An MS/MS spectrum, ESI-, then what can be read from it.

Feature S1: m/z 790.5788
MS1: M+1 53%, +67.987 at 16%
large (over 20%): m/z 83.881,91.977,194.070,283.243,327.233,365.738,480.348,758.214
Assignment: Unassigned. Observed at 13.5 min. Energy setting: 27.5.

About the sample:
Source: Mus musculus
MS platform: Thermo Q Exactive Orbitrap
This injection: medium: control diet; material: blood plasma; treatment: vehicle; diet: ctrl; sample source: Plasma; chromatography: Reversed phase; Thermo Acclaim C30 (150 x 2.1mm,3um)
Title: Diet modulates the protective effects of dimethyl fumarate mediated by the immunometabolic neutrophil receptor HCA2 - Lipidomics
